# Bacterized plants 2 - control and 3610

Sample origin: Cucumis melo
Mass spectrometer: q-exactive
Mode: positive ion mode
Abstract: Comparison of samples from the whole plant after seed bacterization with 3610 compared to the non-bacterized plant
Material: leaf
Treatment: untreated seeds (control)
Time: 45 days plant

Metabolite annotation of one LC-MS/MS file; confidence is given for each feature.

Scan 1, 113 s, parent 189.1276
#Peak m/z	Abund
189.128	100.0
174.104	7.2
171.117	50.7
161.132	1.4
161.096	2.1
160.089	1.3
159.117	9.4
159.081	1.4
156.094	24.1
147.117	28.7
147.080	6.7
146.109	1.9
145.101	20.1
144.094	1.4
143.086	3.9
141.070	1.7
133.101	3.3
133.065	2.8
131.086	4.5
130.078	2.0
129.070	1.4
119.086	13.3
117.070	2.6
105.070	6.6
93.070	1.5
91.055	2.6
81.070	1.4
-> Composition C13H17O+; not identified further. Estimated probability 1.00.
Peak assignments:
189.128 = C13H17O+ (precursor)
174.104 = C12H14O+•
171.117 = C13H15+
161.096 = C11H13O+
159.117 = C12H15+
156.094 = C12H12+•
147.117 = C11H15+
147.080 = C10H11O+
145.101 = C11H13+
143.086 = C11H11+
133.101 = C10H13+
133.065 = C9H9O+
131.086 = C10H11+
119.086 = C9H11+
117.070 = C9H9+
105.070 = C8H9+
91.055 = C7H7+

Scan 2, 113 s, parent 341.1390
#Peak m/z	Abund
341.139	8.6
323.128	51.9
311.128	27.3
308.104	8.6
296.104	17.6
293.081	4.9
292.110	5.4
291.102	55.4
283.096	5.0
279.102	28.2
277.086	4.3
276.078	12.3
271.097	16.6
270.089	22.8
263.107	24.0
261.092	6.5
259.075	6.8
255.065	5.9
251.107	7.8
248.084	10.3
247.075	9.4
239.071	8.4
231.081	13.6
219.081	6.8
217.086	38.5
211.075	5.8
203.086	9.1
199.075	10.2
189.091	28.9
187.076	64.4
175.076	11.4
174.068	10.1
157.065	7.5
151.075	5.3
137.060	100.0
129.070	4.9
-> Composition C20H21O5+; not identified further. Estimated probability 1.00.
Peak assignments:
341.139 = C20H21O5+ (precursor)
323.128 = C20H19O4+
311.128 = C19H19O4+
296.104 = C18H16O4+•
293.081 = C18H13O4+
291.102 = C19H15O3+
283.096 = C17H15O4+
279.102 = C18H15O3+
277.086 = C18H13O3+
276.078 = C18H12O3+•
271.097 = C16H15O4+
270.089 = C16H14O4+•
263.107 = C18H15O2+
261.092 = C18H13O2+
259.075 = C18H11O2+
255.065 = C15H11O4+
251.107 = C17H15O2+
248.084 = C17H12O2+•
247.075 = C17H11O2+
239.071 = C15H11O3+
231.081 = C17H11O+
219.081 = C16H11O+
217.086 = C13H13O3+
211.075 = C14H11O2+
203.086 = C16H11+
199.075 = C13H11O2+
189.091 = C12H13O2+
187.076 = C12H11O2+
175.076 = C11H11O2+
174.068 = C11H10O2+•
157.065 = C11H9O+
151.075 = C9H11O2+
137.060 = C8H9O2+
129.070 = C10H9+

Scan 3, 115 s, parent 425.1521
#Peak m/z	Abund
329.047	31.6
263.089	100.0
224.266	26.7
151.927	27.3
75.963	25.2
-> Not annotated.

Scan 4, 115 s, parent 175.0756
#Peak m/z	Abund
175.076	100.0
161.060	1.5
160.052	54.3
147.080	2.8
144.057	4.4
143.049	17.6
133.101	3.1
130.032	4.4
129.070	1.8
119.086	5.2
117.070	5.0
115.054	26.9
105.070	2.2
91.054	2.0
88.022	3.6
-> Composition C11H11O2+; not identified further. Estimated probability 1.00.
Peak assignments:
175.076 = C11H11O2+ (precursor)
160.052 = C10H8O2+•
147.080 = C10H11O+
143.049 = C10H7O+
119.086 = C9H11+
117.070 = C9H9+
115.054 = C9H7+
105.070 = C8H9+

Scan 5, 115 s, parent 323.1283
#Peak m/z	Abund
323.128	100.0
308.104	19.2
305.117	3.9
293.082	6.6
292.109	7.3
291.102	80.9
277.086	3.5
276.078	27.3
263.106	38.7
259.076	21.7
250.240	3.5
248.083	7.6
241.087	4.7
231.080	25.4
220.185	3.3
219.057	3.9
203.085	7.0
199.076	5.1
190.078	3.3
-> Composition C20H19O4+; not identified further. Estimated probability 1.00.
Peak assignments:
323.128 = C20H19O4+ (precursor)
308.104 = C19H16O4+•
305.117 = C20H17O3+
293.082 = C18H13O4+
291.102 = C19H15O3+
277.086 = C18H13O3+
276.078 = C18H12O3+•
263.106 = C18H15O2+
259.076 = C18H11O2+
241.087 = C15H13O3+
231.080 = C17H11O+
203.085 = C16H11+
199.076 = C13H11O2+

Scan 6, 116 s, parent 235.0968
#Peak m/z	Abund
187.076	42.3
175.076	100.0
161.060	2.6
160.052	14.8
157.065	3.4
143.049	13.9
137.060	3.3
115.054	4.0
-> Composition C13H15O4+; not identified further. Estimated probability 1.00.
Ranked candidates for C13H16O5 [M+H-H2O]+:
COc1cc(C2OCC3C(O)OCC23)ccc1O (in silico), p=0.11
something else, p=0.89
Peak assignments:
187.076 = C12H11O2+
175.076 = C11H11O2+
160.052 = C10H8O2+•
143.049 = C10H7O+

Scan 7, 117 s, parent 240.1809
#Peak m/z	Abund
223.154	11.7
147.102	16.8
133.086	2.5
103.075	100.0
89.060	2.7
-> Tetraglyme, COCCOCCOCCOCCOC; C10H22O5, [M+NH4]+. No standard was run. Estimated probability 0.97.
Ranked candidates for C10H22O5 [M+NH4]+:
Tetraglyme, COCCOCCOCCOCCOC, p=0.97
something else, p=0.03
Peak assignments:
223.154 = C10H23O5+
147.102 = C7H15O3+ from *CCOCCOCCOC
103.075 = C5H11O2+ from *CCOCCOC

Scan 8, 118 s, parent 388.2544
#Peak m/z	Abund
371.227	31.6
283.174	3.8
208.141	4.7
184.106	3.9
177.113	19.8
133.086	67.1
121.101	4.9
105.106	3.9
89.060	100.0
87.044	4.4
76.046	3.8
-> Octaethylene glycol, OCCOCCOCCOCCOCCOCCOCCOCCO; C16H34O9, [M+NH4]+. No standard was run. Likely class: Organooxygen compounds. Estimated probability 0.90.
Ranked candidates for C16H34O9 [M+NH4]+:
Octaethylene glycol, OCCOCCOCCOCCOCCOCCOCCOCCO, p=0.90
something else, p=0.10
Peak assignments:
371.227 = C16H35O9+
177.113 = C8H17O4+ from *CCOCCOCCOCCO
133.086 = C6H13O3+ from *CCOCCOCCO
121.101 = C9H13+
89.060 = C4H9O2+ from *CCOCCO
87.044 = C4H7O2+

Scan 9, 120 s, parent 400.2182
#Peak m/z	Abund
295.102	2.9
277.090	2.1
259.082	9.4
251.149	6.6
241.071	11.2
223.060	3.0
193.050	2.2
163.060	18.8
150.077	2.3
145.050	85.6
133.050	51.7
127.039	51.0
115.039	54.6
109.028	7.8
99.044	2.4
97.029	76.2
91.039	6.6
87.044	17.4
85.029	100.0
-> C16H34NO10+; most likely C16H30O10 as [M+NH4]+. No structure assigned. Likely class: Fatty Acyls. Estimated probability 1.00.
Ranked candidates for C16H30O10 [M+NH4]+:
CC(C)CCOC1OC(COC2OCC(O)C(O)C2O)C(O)C(O)C1O, p=0.13
CCCCCOC1OC(COC2OCC(O)C(O)C2O)C(O)C(O)C1O (in silico), p=0.07
something else, p=0.80
Peak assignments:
251.149 = C11H23O6+
163.060 = C6H11O5+
145.050 = C6H9O4+
133.050 = C5H9O4+
127.039 = C6H7O3+
115.039 = C5H7O3+
109.028 = C6H5O2+
97.029 = C5H5O2+
91.039 = C3H7O3+
87.044 = C4H7O2+
85.029 = C4H5O2+

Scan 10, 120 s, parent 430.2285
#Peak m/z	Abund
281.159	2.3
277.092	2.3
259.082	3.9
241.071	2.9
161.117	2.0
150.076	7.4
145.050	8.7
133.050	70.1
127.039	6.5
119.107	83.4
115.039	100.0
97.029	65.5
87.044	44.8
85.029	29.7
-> C17H36NO11+; most likely C17H32O11 as [M+NH4]+. No structure assigned. Estimated probability 0.97.
Peak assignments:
150.076 = C5H12NO4+
145.050 = C6H9O4+
133.050 = C5H9O4+
127.039 = C6H7O3+
119.107 = C6H15O2+
115.039 = C5H7O3+
97.029 = C5H5O2+
87.044 = C4H7O2+
85.029 = C4H5O2+

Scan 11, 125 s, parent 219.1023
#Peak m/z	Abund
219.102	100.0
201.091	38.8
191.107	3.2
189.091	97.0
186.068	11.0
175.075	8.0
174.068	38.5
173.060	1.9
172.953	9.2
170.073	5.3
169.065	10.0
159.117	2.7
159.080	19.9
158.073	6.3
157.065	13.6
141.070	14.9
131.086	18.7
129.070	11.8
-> Composition C13H15O3+; not identified further. Estimated probability 1.00.
Peak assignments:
219.102 = C13H15O3+ (precursor)
201.091 = C13H13O2+
189.091 = C12H13O2+
186.068 = C12H10O2+•
175.075 = C11H11O2+
174.068 = C11H10O2+•
169.065 = C12H9O+
159.080 = C11H11O+
157.065 = C11H9O+
141.070 = C11H9+
131.086 = C10H11+
129.070 = C10H9+

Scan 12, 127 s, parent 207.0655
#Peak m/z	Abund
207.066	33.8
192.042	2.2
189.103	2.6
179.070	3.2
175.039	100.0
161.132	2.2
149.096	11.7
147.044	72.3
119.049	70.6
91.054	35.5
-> Composition C11H11O4+; not identified further. Likely class: Cinnamic acids and derivatives. Estimated probability 1.00.
Peak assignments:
207.066 = C11H11O4+ (precursor)
175.039 = C10H7O3+
147.044 = C9H7O2+
119.049 = C8H7O+
91.054 = C7H7+

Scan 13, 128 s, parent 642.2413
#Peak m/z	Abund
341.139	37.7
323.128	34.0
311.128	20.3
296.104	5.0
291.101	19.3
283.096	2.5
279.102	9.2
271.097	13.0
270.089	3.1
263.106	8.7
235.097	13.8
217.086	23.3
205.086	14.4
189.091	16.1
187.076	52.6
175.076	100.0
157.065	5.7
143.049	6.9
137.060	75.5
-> C29H40NO15+; most likely C29H36O15 as [M+NH4]+. No structure assigned. Likely class: Lignan glycosides. Estimated probability 0.99.
Peak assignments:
341.139 = C20H21O5+
323.128 = C20H19O4+
311.128 = C19H19O4+
291.101 = C19H15O3+
279.102 = C18H15O3+
271.097 = C16H15O4+
263.106 = C18H15O2+
235.097 = C13H15O4+
217.086 = C13H13O3+
205.086 = C12H13O3+
189.091 = C12H13O2+
187.076 = C12H11O2+
175.076 = C11H11O2+
157.065 = C11H9O+
143.049 = C10H7O+
137.060 = C8H9O2+

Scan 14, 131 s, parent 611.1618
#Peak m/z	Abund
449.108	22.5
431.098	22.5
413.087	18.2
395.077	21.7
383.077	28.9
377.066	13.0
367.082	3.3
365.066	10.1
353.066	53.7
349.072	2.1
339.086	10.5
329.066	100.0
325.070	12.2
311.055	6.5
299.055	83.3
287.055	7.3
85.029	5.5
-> Composition C27H31O16+; not identified further. Likely class: Flavonoids. Estimated probability 1.00.
Peak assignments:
449.108 = C21H21O11+
431.098 = C21H19O10+
413.087 = C21H17O9+
383.077 = C20H15O8+
353.066 = C19H13O7+
339.086 = C19H15O6+
329.066 = C17H13O7+
325.070 = C18H13O6+
311.055 = C17H11O6+
299.055 = C16H11O6+
287.055 = C15H11O6+
85.029 = C4H5O2+

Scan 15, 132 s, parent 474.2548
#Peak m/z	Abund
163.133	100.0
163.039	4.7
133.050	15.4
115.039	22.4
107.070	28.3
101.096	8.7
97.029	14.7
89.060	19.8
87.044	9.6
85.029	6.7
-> C19H40NO12+; most likely C19H36O12 as [M+NH4]+. No structure assigned. Likely class: Organooxygen compounds. Estimated probability 0.99.
Peak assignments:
163.133 = C8H19O3+
163.039 = C9H7O3+
133.050 = C5H9O4+
115.039 = C5H7O3+
107.070 = C4H11O3+
101.096 = C6H13O+
97.029 = C5H5O2+
89.060 = C4H9O2+
87.044 = C4H7O2+
85.029 = C4H5O2+

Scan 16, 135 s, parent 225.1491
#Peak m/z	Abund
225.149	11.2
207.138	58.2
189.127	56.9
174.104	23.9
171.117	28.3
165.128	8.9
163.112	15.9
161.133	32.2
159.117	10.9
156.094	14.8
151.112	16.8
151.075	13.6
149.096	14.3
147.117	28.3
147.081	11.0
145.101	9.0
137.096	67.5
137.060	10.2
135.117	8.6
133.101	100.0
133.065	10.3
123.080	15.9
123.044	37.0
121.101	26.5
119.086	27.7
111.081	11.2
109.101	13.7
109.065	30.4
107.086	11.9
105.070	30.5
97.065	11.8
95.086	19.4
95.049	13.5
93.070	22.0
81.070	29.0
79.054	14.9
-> Composition C13H21O3+; not identified further. Estimated probability 1.00.
Peak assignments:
225.149 = C13H21O3+ (precursor)
207.138 = C13H19O2+
189.127 = C13H17O+
174.104 = C12H14O+•
171.117 = C13H15+
165.128 = C11H17O+
163.112 = C11H15O+
161.133 = C12H17+
159.117 = C12H15+
156.094 = C12H12+•
151.112 = C10H15O+
151.075 = C9H11O2+
149.096 = C10H13O+
147.117 = C11H15+
147.081 = C10H11O+
145.101 = C11H13+
137.096 = C9H13O+
137.060 = C8H9O2+
135.117 = C10H15+
133.101 = C10H13+
123.080 = C8H11O+
123.044 = C7H7O2+
121.101 = C9H13+
119.086 = C9H11+
111.081 = C7H11O+
109.101 = C8H13+
109.065 = C7H9O+
107.086 = C8H11+
105.070 = C8H9+
97.065 = C6H9O+
95.086 = C7H11+
95.049 = C6H7O+
93.070 = C7H9+
81.070 = C6H9+
79.054 = C6H7+

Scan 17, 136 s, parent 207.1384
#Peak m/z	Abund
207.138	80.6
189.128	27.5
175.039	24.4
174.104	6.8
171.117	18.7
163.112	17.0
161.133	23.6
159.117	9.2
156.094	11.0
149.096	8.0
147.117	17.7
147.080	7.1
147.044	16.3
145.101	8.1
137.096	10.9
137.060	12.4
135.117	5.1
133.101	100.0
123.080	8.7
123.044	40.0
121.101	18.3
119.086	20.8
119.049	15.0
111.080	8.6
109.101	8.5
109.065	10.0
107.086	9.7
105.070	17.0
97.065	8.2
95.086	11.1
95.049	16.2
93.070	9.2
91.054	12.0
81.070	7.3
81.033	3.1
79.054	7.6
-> Composition C13H19O2+; not identified further. Estimated probability 1.00.
Peak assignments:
207.138 = C13H19O2+ (precursor)
189.128 = C13H17O+
171.117 = C13H15+
163.112 = C11H15O+
161.133 = C12H17+
159.117 = C12H15+
156.094 = C12H12+•
149.096 = C10H13O+
147.117 = C11H15+
147.080 = C10H11O+
145.101 = C11H13+
137.096 = C9H13O+
137.060 = C8H9O2+
135.117 = C10H15+
133.101 = C10H13+
123.080 = C8H11O+
123.044 = C7H7O2+
121.101 = C9H13+
119.086 = C9H11+
119.049 = C8H7O+
111.080 = C7H11O+
109.101 = C8H13+
109.065 = C7H9O+
107.086 = C8H11+
105.070 = C8H9+
97.065 = C6H9O+
95.086 = C7H11+
95.049 = C6H7O+
93.070 = C7H9+
91.054 = C7H7+
81.070 = C6H9+
79.054 = C6H7+

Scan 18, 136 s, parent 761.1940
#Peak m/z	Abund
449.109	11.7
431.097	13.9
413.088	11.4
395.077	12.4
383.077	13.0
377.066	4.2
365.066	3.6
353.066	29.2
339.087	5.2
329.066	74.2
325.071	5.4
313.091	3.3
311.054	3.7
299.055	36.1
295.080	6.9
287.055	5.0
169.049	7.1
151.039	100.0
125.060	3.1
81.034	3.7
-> C35H37O19+; most likely C35H36O19 as [M+H]+. No structure assigned. Estimated probability 1.00.
Ranked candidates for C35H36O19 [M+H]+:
COc1cc(C(=O)OCC2OC(OC3C(c4c(O)cc5oc(-c6ccc(O)c(O)c6)cc(=O)c5c4O)OC(CO)C(O)C3O)C(O)C(O)C2O)ccc1O (in silico), p=0.16
COc1cc(C(=O)OCC2OC(Oc3cc4oc(-c5ccc(O)c(O)c5)cc(=O)c4c(O)c3C3OC(CO)C(O)C(O)C3O)C(O)C(O)C2O)ccc1O (in silico), p=0.06
something else, p=0.78
Peak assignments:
449.109 = C21H21O11+
431.097 = C21H19O10+
413.088 = C21H17O9+
395.077 = C21H15O8+
383.077 = C20H15O8+
377.066 = C21H13O7+
353.066 = C19H13O7+
339.087 = C19H15O6+
329.066 = C17H13O7+
325.071 = C18H13O6+
299.055 = C16H11O6+
287.055 = C15H11O6+
169.049 = C8H9O4+
151.039 = C8H7O3+
